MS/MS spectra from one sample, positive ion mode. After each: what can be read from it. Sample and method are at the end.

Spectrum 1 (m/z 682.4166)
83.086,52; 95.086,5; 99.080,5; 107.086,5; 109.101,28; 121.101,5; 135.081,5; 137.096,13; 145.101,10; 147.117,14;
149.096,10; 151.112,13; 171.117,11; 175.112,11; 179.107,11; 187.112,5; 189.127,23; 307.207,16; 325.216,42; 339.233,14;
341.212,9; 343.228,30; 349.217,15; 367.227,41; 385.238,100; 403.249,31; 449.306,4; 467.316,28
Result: C36H60NO11+; most likely C36H56O11 as [M+NH4]+. No structure assigned. Likely class: Steroids and steroid derivatives. It comes off at 3.2 min.
Annotated peaks: m/z 403.249 C24H35O5+; m/z 385.238 C24H33O4+; m/z 367.227 C24H31O3+; m/z 349.217 C24H29O2+; m/z 343.228 C22H31O3+; m/z 341.212 C22H29O3+; m/z 339.233 C23H31O2+; m/z 325.216 C22H29O2+; m/z 189.127 C13H17O+; m/z 187.112 C13H15O+; m/z 179.107 C11H15O2+; m/z 175.112 C12H15O+; m/z 171.117 C13H15+; m/z 151.112 C10H15O+; m/z 149.096 C10H13O+; m/z 147.117 C11H15+; m/z 145.101 C11H13+; m/z 137.096 C9H13O+; m/z 135.081 C9H11O+; m/z 121.101 C9H13+; m/z 109.101 C8H13+; m/z 107.086 C8H11+; m/z 99.080 C6H11O+; m/z 95.086 C7H11+; m/z 83.086 C6H11+

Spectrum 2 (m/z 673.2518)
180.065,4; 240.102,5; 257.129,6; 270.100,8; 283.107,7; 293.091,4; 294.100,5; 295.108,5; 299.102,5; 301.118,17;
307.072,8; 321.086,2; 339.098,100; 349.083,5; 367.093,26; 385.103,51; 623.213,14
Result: C35H37N4O10+; most likely C35H36N4O10 as [M+H]+. No structure assigned. Likely class: Tetrapyrroles and derivatives. It comes off at 3.4 min.
Annotated peaks: m/z 623.213 C34H31N4O8+ loss of CH6O2; m/z 385.103 C19H17N2O7+; m/z 367.093 C19H15N2O6+; m/z 349.083 C19H13N2O5+; m/z 339.098 C18H15N2O5+; m/z 307.072 C17H11N2O4+; m/z 301.118 C16H17N2O4+; m/z 299.102 C16H15N2O4+; m/z 295.108 C17H15N2O3+; m/z 257.129 C15H17N2O2+; m/z 240.102 C15H14NO2+

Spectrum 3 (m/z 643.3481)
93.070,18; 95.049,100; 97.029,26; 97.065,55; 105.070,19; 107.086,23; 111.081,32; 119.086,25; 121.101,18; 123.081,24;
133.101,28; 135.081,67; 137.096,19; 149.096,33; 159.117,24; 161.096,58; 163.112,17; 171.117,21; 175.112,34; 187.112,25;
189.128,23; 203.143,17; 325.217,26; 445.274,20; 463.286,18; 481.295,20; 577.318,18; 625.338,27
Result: Ion formula C36H51O10+; adduct and structure open. Likely class: Steroids and steroid derivatives. It comes off at 3.5 min.
Annotated peaks: m/z 625.338 C36H49O9+ loss of H2O; m/z 577.318 C35H45O7+ loss of CH6O3; m/z 481.295 C30H41O5+; m/z 463.286 C30H39O4+; m/z 445.274 C30H37O3+; m/z 325.217 C22H29O2+; m/z 203.143 C14H19O+; m/z 189.128 C13H17O+; m/z 187.112 C13H15O+; m/z 175.112 C12H15O+; m/z 171.117 C13H15+; m/z 163.112 C11H15O+; m/z 161.096 C11H13O+; m/z 159.117 C12H15+; m/z 149.096 C10H13O+; m/z 137.096 C9H13O+; m/z 135.081 C9H11O+; m/z 133.101 C10H13+; m/z 123.081 C8H11O+; m/z 121.101 C9H13+; m/z 119.086 C9H11+; m/z 111.081 C7H11O+; m/z 107.086 C8H11+; m/z 105.070 C8H9+; m/z 97.065 C6H9O+; m/z 97.029 C5H5O2+; m/z 95.049 C6H7O+; m/z 93.070 C7H9+

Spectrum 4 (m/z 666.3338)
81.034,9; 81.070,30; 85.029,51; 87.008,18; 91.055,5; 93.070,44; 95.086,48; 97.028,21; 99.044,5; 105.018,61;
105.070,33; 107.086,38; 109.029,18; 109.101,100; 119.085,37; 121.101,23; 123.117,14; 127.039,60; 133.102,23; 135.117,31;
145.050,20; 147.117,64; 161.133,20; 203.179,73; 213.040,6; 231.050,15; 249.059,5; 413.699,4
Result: C30H52NO15+; most likely C30H48O15 as [M+NH4]+. No structure assigned. It comes off at 3.3 min.
Annotated peaks: m/z 231.050 C9H11O7+; m/z 213.040 C9H9O6+; m/z 203.179 C15H23+; m/z 161.133 C12H17+; m/z 147.117 C11H15+; m/z 145.050 C6H9O4+; m/z 135.117 C10H15+; m/z 133.102 C10H13+; m/z 127.039 C6H7O3+; m/z 123.117 C9H15+; m/z 121.101 C9H13+; m/z 119.085 C9H11+; m/z 109.101 C8H13+; m/z 109.029 C6H5O2+; m/z 107.086 C8H11+; m/z 105.070 C8H9+; m/z 105.018 C3H5O4+; m/z 99.044 C5H7O2+; m/z 97.028 C5H5O2+; m/z 95.086 C7H11+; m/z 93.070 C7H9+; m/z 91.055 C7H7+; m/z 87.008 C3H3O3+; m/z 85.029 C4H5O2+; m/z 81.070 C6H9+; m/z 81.034 C5H5O+

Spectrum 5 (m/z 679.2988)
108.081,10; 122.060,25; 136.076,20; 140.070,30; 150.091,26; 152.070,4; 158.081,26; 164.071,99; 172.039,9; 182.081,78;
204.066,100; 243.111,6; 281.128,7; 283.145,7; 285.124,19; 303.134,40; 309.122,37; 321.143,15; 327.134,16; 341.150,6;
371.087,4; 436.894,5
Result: C35H43N4O10+; most likely C35H42N4O10 as [M+H]+. No structure assigned. Likely class: Tetrapyrroles and derivatives. It comes off at 3.4 min.
Annotated peaks: m/z 341.150 C19H21N2O4+; m/z 327.134 C18H19N2O4+; m/z 309.122 C15H19NO6+•; m/z 303.134 C16H19N2O4+; m/z 285.124 C16H17N2O3+; m/z 283.145 C17H19N2O2+; m/z 204.066 C11H10NO3+; m/z 182.081 C9H12NO3+; m/z 172.039 C10H6NO2+; m/z 164.071 C9H10NO2+; m/z 158.081 C7H12NO3+; m/z 152.070 C8H10NO2+; m/z 150.091 C9H12NO+; m/z 140.070 C7H10NO2+; m/z 136.076 C8H10NO+; m/z 122.060 C7H8NO+; m/z 108.081 C7H10N+

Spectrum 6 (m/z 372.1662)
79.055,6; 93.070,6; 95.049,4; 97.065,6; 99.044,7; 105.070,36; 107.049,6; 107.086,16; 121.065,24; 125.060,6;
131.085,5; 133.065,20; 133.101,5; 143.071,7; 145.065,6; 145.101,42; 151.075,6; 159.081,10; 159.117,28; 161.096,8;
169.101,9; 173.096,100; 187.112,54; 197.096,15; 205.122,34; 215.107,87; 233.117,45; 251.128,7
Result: C17H26NO8+; most likely C17H22O8 as [M+NH4]+. No structure assigned. It comes off at 3.3 min.
Annotated peaks: m/z 251.128 C14H19O4+; m/z 233.117 C14H17O3+; m/z 215.107 C14H15O2+; m/z 205.122 C13H17O2+; m/z 197.096 C14H13O+; m/z 187.112 C13H15O+; m/z 173.096 C12H13O+; m/z 169.101 C13H13+; m/z 161.096 C11H13O+; m/z 159.117 C12H15+; m/z 159.081 C11H11O+; m/z 151.075 C9H11O2+; m/z 145.101 C11H13+; m/z 145.065 C10H9O+; m/z 143.071 C7H11O3+; m/z 133.101 C10H13+; m/z 133.065 C9H9O+; m/z 131.085 C10H11+; m/z 125.060 C7H9O2+; m/z 121.065 C8H9O+; m/z 107.086 C8H11+; m/z 107.049 C7H7O+; m/z 105.070 C8H9+; m/z 99.044 C5H7O2+; m/z 97.065 C6H9O+; m/z 95.049 C6H7O+; m/z 93.070 C7H9+; m/z 79.055 C6H7+

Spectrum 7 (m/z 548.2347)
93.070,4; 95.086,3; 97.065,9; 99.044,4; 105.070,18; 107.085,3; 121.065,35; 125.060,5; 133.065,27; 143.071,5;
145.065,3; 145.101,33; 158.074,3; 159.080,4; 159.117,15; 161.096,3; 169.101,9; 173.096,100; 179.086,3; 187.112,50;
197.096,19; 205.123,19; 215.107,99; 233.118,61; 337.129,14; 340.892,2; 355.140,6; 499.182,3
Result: C24H38NO13+; most likely C24H34O13 as [M+NH4]+. No structure assigned. It comes off at 3.2 min.
Annotated peaks: m/z 355.140 C17H23O8+; m/z 337.129 C17H21O7+; m/z 233.118 C14H17O3+; m/z 215.107 C14H15O2+; m/z 205.123 C13H17O2+; m/z 197.096 C14H13O+; m/z 187.112 C13H15O+; m/z 173.096 C12H13O+; m/z 169.101 C13H13+; m/z 159.117 C12H15+; m/z 145.101 C11H13+; m/z 143.071 C7H11O3+; m/z 133.065 C9H9O+; m/z 125.060 C7H9O2+; m/z 121.065 C8H9O+; m/z 105.070 C8H9+; m/z 99.044 C5H7O2+; m/z 97.065 C6H9O+; m/z 93.070 C7H9+

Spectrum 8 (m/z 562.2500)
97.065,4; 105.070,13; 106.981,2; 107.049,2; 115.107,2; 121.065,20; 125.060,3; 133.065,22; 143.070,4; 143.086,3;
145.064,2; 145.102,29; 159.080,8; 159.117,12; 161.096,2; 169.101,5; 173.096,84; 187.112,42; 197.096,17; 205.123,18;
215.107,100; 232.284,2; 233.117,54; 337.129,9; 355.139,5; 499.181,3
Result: C25H40NO13+; most likely C25H36O13 as [M+NH4]+. No structure assigned. It comes off at 3.3 min.
Annotated peaks: m/z 355.139 C17H23O8+; m/z 337.129 C17H21O7+; m/z 233.117 C14H17O3+; m/z 215.107 C14H15O2+; m/z 205.123 C13H17O2+; m/z 197.096 C14H13O+; m/z 187.112 C13H15O+; m/z 173.096 C12H13O+; m/z 169.101 C13H13+; m/z 159.117 C12H15+; m/z 159.080 C11H11O+; m/z 145.102 C11H13+; m/z 133.065 C9H9O+; m/z 121.065 C8H9O+; m/z 105.070 C8H9+; m/z 97.065 C6H9O+

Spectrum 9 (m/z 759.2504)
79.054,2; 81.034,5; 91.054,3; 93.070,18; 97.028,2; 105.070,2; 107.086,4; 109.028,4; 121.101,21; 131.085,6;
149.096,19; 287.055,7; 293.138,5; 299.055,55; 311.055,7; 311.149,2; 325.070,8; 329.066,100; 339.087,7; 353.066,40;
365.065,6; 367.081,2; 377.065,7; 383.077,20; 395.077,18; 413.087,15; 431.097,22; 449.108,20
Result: C37H43O17+; most likely C37H42O17 as [M+H]+. No structure assigned. Likely class: Flavonoids. It comes off at 3.3 min.
Annotated peaks: m/z 449.108 C21H21O11+; m/z 431.097 C21H19O10+; m/z 413.087 C21H17O9+; m/z 395.077 C21H15O8+; m/z 383.077 C20H15O8+; m/z 377.065 C21H13O7+; m/z 365.065 C20H13O7+; m/z 353.066 C19H13O7+; m/z 339.087 C19H15O6+; m/z 329.066 C17H13O7+; m/z 325.070 C18H13O6+; m/z 311.055 C17H11O6+; m/z 299.055 C16H11O6+; m/z 287.055 C15H11O6+; m/z 149.096 C10H13O+; m/z 131.085 C10H11+; m/z 121.101 C9H13+; m/z 107.086 C8H11+; m/z 93.070 C7H9+; m/z 81.034 C5H5O+

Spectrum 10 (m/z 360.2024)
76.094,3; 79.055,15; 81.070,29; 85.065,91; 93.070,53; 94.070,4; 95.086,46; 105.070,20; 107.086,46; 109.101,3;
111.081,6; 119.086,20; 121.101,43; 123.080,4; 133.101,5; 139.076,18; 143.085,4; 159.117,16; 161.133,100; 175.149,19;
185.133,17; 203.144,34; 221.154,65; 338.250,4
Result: C17H30NO7+; most likely C17H26O7 as [M+NH4]+. No structure assigned. Another ion of the same compound would help confirm this. It comes off at 3.4 min.
Annotated peaks: m/z 221.154 C14H21O2+; m/z 203.144 C14H19O+; m/z 185.133 C14H17+; m/z 175.149 C13H19+; m/z 161.133 C12H17+; m/z 159.117 C12H15+; m/z 139.076 C8H11O2+; m/z 133.101 C10H13+; m/z 123.080 C8H11O+; m/z 121.101 C9H13+; m/z 119.086 C9H11+; m/z 111.081 C7H11O+; m/z 107.086 C8H11+; m/z 105.070 C8H9+; m/z 95.086 C7H11+; m/z 93.070 C7H9+; m/z 85.065 C5H9O+; m/z 81.070 C6H9+; m/z 79.055 C6H7+

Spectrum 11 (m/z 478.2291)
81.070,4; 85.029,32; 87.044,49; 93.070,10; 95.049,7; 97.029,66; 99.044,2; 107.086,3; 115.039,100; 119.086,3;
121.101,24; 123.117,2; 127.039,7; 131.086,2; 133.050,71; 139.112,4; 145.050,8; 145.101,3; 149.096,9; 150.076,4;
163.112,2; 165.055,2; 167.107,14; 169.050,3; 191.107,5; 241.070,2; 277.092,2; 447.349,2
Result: C21H36NO11+; most likely C21H32O11 as [M+NH4]+. No structure assigned. It comes off at 3.1 min.
Annotated peaks: m/z 191.107 C12H15O2+; m/z 167.107 C10H15O2+; m/z 150.076 C5H12NO4+; m/z 149.096 C10H13O+; m/z 145.050 C6H9O4+; m/z 139.112 C9H15O+; m/z 133.050 C5H9O4+; m/z 127.039 C6H7O3+; m/z 121.101 C9H13+; m/z 115.039 C5H7O3+; m/z 97.029 C5H5O2+; m/z 95.049 C6H7O+; m/z 93.070 C7H9+; m/z 87.044 C4H7O2+; m/z 85.029 C4H5O2+

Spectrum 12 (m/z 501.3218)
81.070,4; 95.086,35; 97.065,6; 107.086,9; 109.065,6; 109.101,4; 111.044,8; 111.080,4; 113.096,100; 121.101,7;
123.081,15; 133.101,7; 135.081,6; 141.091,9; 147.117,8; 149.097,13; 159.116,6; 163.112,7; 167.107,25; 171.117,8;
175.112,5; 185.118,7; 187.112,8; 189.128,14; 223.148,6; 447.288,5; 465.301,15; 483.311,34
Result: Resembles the [M+H-H2O]+ spectrum of Cucurbitacin IIb (CC(C)(O)CCC(=O)C(C)(O)C1C(O)CC2(C)C3CC=C4C(CC(O)C(O)C4(C)C)C3(C)C(=O)CC12C, m/z 503.3367); the precursor differs by -H2. Ion formula C30H45O6+. The scaffold is a hypothesis. It comes off at 3.2 min.
Annotated peaks: m/z 483.311 C30H43O5+ loss of H2O; m/z 465.301 C30H41O4+ loss of 2 H2O; m/z 447.288 C30H39O3+ loss of 3 H2O; m/z 189.128 C13H17O+; m/z 187.112 C13H15O+; m/z 185.118 C10H17O3+; m/z 175.112 C12H15O+; m/z 171.117 C13H15+; m/z 167.107 C10H15O2+; m/z 163.112 C11H15O+; m/z 159.116 C12H15+; m/z 149.097 C10H13O+; m/z 141.091 C8H13O2+; m/z 135.081 C9H11O+; m/z 133.101 C10H13+; m/z 123.081 C8H11O+; m/z 121.101 C9H13+; m/z 113.096 C7H13O+; m/z 111.080 C7H11O+; m/z 111.044 C6H7O2+; m/z 109.101 C8H13+; m/z 109.065 C7H9O+; m/z 107.086 C8H11+; m/z 97.065 C6H9O+; m/z 95.086 C7H11+

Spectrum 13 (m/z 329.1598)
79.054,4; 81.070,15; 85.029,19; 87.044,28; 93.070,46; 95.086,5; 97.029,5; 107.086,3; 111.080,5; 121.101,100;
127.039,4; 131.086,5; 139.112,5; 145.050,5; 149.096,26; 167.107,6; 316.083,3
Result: Ion formula C16H25O7+; adduct and structure open. It comes off at 3.1 min.
Annotated peaks: m/z 167.107 C10H15O2+; m/z 149.096 C10H13O+; m/z 145.050 C6H9O4+; m/z 139.112 C9H15O+; m/z 131.086 C10H11+; m/z 127.039 C6H7O3+; m/z 121.101 C9H13+; m/z 111.080 C7H11O+; m/z 97.029 C5H5O2+; m/z 95.086 C7H11+; m/z 93.070 C7H9+; m/z 87.044 C4H7O2+; m/z 85.029 C4H5O2+; m/z 81.070 C6H9+

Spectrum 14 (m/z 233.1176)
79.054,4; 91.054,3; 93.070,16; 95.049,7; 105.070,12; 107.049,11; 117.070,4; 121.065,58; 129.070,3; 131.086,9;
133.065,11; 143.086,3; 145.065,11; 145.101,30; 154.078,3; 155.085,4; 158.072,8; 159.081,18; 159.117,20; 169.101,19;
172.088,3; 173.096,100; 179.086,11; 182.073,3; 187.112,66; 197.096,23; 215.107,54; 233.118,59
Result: Ion formula C14H17O3+; adduct and structure open. It comes off at 3.4 min.
Annotated peaks: m/z 233.118 precursor; m/z 215.107 C14H15O2+ loss of H2O; m/z 197.096 C14H13O+ loss of 2 H2O; m/z 187.112 C13H15O+ loss of CH2O2; m/z 179.086 C14H11+ loss of 3 H2O; m/z 173.096 C12H13O+ loss of C2H4O2; m/z 169.101 C13H13+ loss of CH2O2 + H2O; m/z 159.117 C12H15+ loss of C2H2O3; m/z 159.081 C11H11O+ loss of C3H6O2; m/z 145.101 C11H13+ loss of C3H4O3; m/z 145.065 C10H9O+ loss of C4H8O2; m/z 133.065 C9H9O+; m/z 131.086 C10H11+; m/z 121.065 C8H9O+; m/z 107.049 C7H7O+; m/z 105.070 C8H9+; m/z 95.049 C6H7O+; m/z 93.070 C7H9+

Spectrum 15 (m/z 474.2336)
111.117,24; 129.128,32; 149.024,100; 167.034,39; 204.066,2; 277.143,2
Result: C22H36NO10+; most likely C22H32O10 as [M+NH4]+. No structure assigned. It comes off at 3.2 min.
Annotated peaks: m/z 167.034 C8H7O4+; m/z 149.024 C8H5O3+; m/z 129.128 C8H17O+; m/z 111.117 C8H15+

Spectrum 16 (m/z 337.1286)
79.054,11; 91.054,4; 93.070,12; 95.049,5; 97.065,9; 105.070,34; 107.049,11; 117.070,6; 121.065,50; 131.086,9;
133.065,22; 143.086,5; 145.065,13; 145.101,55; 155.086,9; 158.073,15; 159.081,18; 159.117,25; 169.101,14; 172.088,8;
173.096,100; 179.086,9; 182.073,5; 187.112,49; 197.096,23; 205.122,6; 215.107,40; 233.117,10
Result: Ion formula C17H21O7+; adduct and structure open. It comes off at 3.4 min.
Annotated peaks: m/z 233.117 C14H17O3+; m/z 215.107 C14H15O2+; m/z 205.122 C13H17O2+; m/z 197.096 C14H13O+; m/z 187.112 C13H15O+; m/z 179.086 C14H11+; m/z 173.096 C12H13O+; m/z 169.101 C13H13+; m/z 159.117 C12H15+; m/z 159.081 C11H11O+; m/z 158.073 C11H10O+•; m/z 155.086 C12H11+; m/z 145.101 C11H13+; m/z 145.065 C10H9O+; m/z 143.086 C11H11+; m/z 133.065 C9H9O+; m/z 131.086 C10H11+; m/z 121.065 C8H9O+; m/z 117.070 C9H9+; m/z 107.049 C7H7O+; m/z 105.070 C8H9+; m/z 97.065 C6H9O+; m/z 95.049 C6H7O+; m/z 93.070 C7H9+; m/z 91.054 C7H7+; m/z 79.054 C6H7+

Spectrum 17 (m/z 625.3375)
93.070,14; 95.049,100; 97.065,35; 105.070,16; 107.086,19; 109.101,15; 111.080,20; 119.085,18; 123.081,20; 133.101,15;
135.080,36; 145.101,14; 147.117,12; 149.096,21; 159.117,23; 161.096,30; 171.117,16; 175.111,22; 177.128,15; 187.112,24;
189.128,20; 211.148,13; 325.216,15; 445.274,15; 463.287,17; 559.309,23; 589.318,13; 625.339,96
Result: Ion formula C36H49O9+; adduct and structure open. It comes off at 3.5 min.
Annotated peaks: m/z 625.339 precursor; m/z 589.318 C36H45O7+ loss of 2 H2O; m/z 445.274 C30H37O3+; m/z 325.216 C22H29O2+; m/z 211.148 C16H19+; m/z 189.128 C13H17O+; m/z 187.112 C13H15O+; m/z 177.128 C12H17O+; m/z 175.111 C12H15O+; m/z 171.117 C13H15+; m/z 161.096 C11H13O+; m/z 159.117 C12H15+; m/z 149.096 C10H13O+; m/z 147.117 C11H15+; m/z 145.101 C11H13+; m/z 135.080 C9H11O+; m/z 133.101 C10H13+; m/z 123.081 C8H11O+; m/z 119.085 C9H11+; m/z 111.080 C7H11O+; m/z 109.101 C8H13+; m/z 107.086 C8H11+; m/z 105.070 C8H9+; m/z 97.065 C6H9O+; m/z 95.049 C6H7O+; m/z 93.070 C7H9+

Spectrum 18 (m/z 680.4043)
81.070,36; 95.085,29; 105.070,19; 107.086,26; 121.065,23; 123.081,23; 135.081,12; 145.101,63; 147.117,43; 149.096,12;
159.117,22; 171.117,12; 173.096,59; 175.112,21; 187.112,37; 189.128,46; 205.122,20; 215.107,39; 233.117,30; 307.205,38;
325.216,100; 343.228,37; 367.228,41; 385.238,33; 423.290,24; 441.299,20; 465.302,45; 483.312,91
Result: C36H58NO11+; most likely C36H54O11 as [M+NH4]+. No structure assigned. Likely class: Steroids and steroid derivatives. It comes off at 3.3 min.
Annotated peaks: m/z 483.312 C30H43O5+; m/z 441.299 C28H41O4+; m/z 423.290 C28H39O3+; m/z 385.238 C24H33O4+; m/z 367.228 C24H31O3+; m/z 343.228 C22H31O3+; m/z 325.216 C22H29O2+; m/z 233.117 C14H17O3+; m/z 215.107 C14H15O2+; m/z 205.122 C13H17O2+; m/z 189.128 C13H17O+; m/z 187.112 C13H15O+; m/z 175.112 C12H15O+; m/z 173.096 C12H13O+; m/z 171.117 C13H15+; m/z 159.117 C12H15+; m/z 149.096 C10H13O+; m/z 147.117 C11H15+; m/z 145.101 C11H13+; m/z 135.081 C9H11O+; m/z 123.081 C8H11O+; m/z 121.065 C8H9O+; m/z 107.086 C8H11+; m/z 105.070 C8H9+; m/z 95.085 C7H11+; m/z 81.070 C6H9+

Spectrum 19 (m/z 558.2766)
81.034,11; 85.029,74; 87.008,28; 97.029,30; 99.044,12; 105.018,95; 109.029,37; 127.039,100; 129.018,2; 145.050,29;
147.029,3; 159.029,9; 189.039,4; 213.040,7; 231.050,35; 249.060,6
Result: C23H44NO14+; most likely C23H40O14 as [M+NH4]+. No structure assigned. It comes off at 3.2 min.
Annotated peaks: m/z 249.060 C9H13O8+; m/z 231.050 C9H11O7+; m/z 213.040 C9H9O6+; m/z 159.029 C6H7O5+; m/z 145.050 C6H9O4+; m/z 127.039 C6H7O3+; m/z 109.029 C6H5O2+; m/z 105.018 C3H5O4+; m/z 99.044 C5H7O2+; m/z 97.029 C5H5O2+; m/z 87.008 C3H3O3+; m/z 85.029 C4H5O2+; m/z 81.034 C5H5O+

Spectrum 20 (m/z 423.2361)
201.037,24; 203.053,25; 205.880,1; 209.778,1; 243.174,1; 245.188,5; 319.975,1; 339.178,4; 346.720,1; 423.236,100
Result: C21H36NaO7+; most likely C21H36O7 as [M+Na]+. No structure assigned. It comes off at 3.3 min.
Annotated peaks: m/z 423.236 precursor; m/z 339.178 C16H28NaO6+ loss of C5H8O; m/z 245.188 C15H26NaO+; m/z 203.053 C6H12NaO6+; m/z 201.037 C6H10NaO6+

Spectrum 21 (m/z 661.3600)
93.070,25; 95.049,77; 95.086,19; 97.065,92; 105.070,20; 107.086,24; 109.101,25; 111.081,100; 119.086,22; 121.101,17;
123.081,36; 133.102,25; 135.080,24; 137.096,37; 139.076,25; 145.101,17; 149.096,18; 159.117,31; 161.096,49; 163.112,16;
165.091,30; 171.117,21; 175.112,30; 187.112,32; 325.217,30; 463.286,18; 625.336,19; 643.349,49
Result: Level 3: related to the [M+H-H2O]+ ion of 3-Epi-Isocucurbitacin D, CC(C)(O)C=CC(=O)C(C)(O)C1C(O)CC2(C)C3CC=C4C(CC(=O)C(O)C4(C)C)C3(C)C(=O)CC12C, with +C6H10O5 (+162.0528 Da). Ion formula C36H53O11+. Reads as a hexose added (glycoside). Treat the relationship as a lead only. It comes off at 3.5 min.
Annotated peaks: m/z 643.349 C36H51O10+ loss of H2O; m/z 625.336 C36H49O9+ loss of 2 H2O; m/z 463.286 C30H39O4+; m/z 325.217 C22H29O2+; m/z 187.112 C13H15O+; m/z 175.112 C12H15O+; m/z 171.117 C13H15+; m/z 165.091 C10H13O2+; m/z 163.112 C11H15O+; m/z 161.096 C11H13O+; m/z 159.117 C12H15+; m/z 149.096 C10H13O+; m/z 145.101 C11H13+; m/z 139.076 C8H11O2+; m/z 137.096 C9H13O+; m/z 135.080 C9H11O+; m/z 133.102 C10H13+; m/z 123.081 C8H11O+; m/z 121.101 C9H13+; m/z 119.086 C9H11+; m/z 111.081 C7H11O+; m/z 109.101 C8H13+; m/z 107.086 C8H11+; m/z 105.070 C8H9+; m/z 97.065 C6H9O+; m/z 95.086 C7H11+; m/z 95.049 C6H7O+; m/z 93.070 C7H9+

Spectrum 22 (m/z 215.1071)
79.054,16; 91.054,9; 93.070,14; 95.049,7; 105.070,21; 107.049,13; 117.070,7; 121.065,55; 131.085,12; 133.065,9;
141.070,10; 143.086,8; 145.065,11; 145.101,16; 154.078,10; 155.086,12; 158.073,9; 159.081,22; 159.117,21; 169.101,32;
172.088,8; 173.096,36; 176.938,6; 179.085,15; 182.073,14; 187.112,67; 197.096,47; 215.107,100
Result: Ion formula C14H15O2+; adduct and structure open. It comes off at 3.4 min.
Annotated peaks: m/z 215.107 precursor; m/z 197.096 C14H13O+ loss of H2O; m/z 187.112 C13H15O+ loss of CO; m/z 182.073 C13H10O+•; m/z 179.085 C14H11+ loss of 2 H2O; m/z 173.096 C12H13O+ loss of C2H2O; m/z 172.088 C12H12O+•; m/z 169.101 C13H13+ loss of CH2O2; m/z 159.117 C12H15+ loss of C2O2; m/z 159.081 C11H11O+ loss of C3H4O; m/z 158.073 C11H10O+•; m/z 155.086 C12H11+ loss of C2H4O2; m/z 154.078 C12H10+•; m/z 145.101 C11H13+ loss of C3H2O2; m/z 145.065 C10H9O+ loss of C4H6O; m/z 143.086 C11H11+ loss of C3H4O2; m/z 141.070 C11H9+ loss of C3H6O2; m/z 133.065 C9H9O+ loss of C5H6O; m/z 131.085 C10H11+ loss of C4H4O2; m/z 121.065 C8H9O+ loss of C6H6O; m/z 117.070 C9H9+ loss of C5H6O2; m/z 107.049 C7H7O+; m/z 105.070 C8H9+; m/z 95.049 C6H7O+; m/z 93.070 C7H9+; m/z 91.054 C7H7+; m/z 79.054 C6H7+

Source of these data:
Organism or sample type: Cucumis melo
Mass spectrometer: Q Exactive
This injection: treatment: Bacillus FZB42; material: stem 5
Project: bacterized plants
Keywords: Bacterized plants
Repository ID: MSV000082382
